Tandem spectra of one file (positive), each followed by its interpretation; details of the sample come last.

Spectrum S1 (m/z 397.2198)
(83.0610,80) <C4H7N2+>
(86.0962,138) <C5H12N+>
(93.0444,39)
(110.0715,1000) <C5H8N3+>
(111.0728,42)
(138.0662,40) <C6H8N3O+>
(143.1180,137) <C7H15N2O+>
(156.0773,58) <C6H10N3O2+>
(209.1027,66) <C9H13N4O2+ (C8H16N2O3 lost)>
(227.1146,598) <C9H15N4O3+ (C8H14N2O2 lost)>
(228.1192,52)
(290.1618,57) <C14H20N5O2+ (C3H9NO3 lost)>
(308.1738,38)
(397.2185,42) <C17H29N6O5+ precursor>
Annotation: C17H29N6O5+; most likely C17H28N6O5 as [M+H]+. No structure assigned. Likely class: Polypeptides. (p = 0.98). RT = 5.0 min.
Ranked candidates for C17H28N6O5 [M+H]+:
- CC(C)CC(NC(=O)CN)C(=O)NC(Cc1cnc[nH]1)C(=O)NC(C)C(=O)O (in silico) 0.12
- CCC(C)C(NC(=O)CN)C(=O)NC(Cc1cnc[nH]1)C(=O)NC(C)C(=O)O (in silico) 0.10
- other 0.78

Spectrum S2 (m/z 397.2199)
(83.0604,159) <C4H7N2+>
(86.0961,228) <C5H12N+>
(110.0716,1000) <C5H8N3+>
(111.0756,49)
(138.0670,39)
(143.1181,111) <C7H15N2O+>
(156.0760,43) <C6H10N3O2+>
(166.0611,51) <C7H8N3O2+>
(209.1047,44)
(227.1145,371) <C9H15N4O3+ (C8H14N2O2 lost)>
(228.1171,39)
(290.1632,46)
(308.1722,85) <C14H22N5O3+ (C3H7NO2 lost)>
(397.2200,49) <C17H29N6O5+ precursor>
Annotation: C17H29N6O5+; most likely C17H28N6O5 as [M+H]+. No structure assigned. Likely class: Polypeptides. (p = 0.97). RT = 5.0 min.
Ranked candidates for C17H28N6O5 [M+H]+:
- CCC(C)C(NC(=O)CN)C(=O)NC(Cc1cnc[nH]1)C(=O)NC(C)C(=O)O (in silico) 0.18
- other 0.82

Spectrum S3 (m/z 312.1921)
(55.0537,58)
(70.0650,1000) <C4H8N+>
(71.0683,114)
(72.0809,215) <C4H10N+>
(84.0806,113)
(86.0963,55)
(98.0593,138)
(116.0725,100)
(128.0505,60)
(134.0466,56)
(169.1340,307) <C9H17N2O+ (C6H9NO3 lost)>
(197.1304,58)
(213.1237,499) <C10H17N2O3+ (C5H9NO lost)>
(214.1286,74)
Annotation: Formula C15H25N3O4, ion [M+H]+. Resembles Val-pro-pro (CC(C)C(N)C(=O)N1CCCC1C(=O)N1CCCC1C(=O)O) but not peak for peak; possibly an isomer. Compound class: Organic Polymers / Polypeptides. RT = 5.0 min

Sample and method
Organism or sample type: Pseudomonas aeruginosa
Instrument: timsTOF Pro
Study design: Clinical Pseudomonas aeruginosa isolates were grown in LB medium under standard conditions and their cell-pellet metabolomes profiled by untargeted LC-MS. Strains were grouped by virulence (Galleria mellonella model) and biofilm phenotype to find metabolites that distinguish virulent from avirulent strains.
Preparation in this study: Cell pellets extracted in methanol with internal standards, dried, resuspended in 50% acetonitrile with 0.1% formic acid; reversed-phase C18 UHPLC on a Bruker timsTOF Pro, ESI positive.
Extract: methanol
Medium: LB medium
Method: reversed-phase C18 LC-MS, ESI positive, timsTOF Pro
Strain: isolate F2059
Material: bacterial cell pellet
Time: grown to OD600 about 2
Study: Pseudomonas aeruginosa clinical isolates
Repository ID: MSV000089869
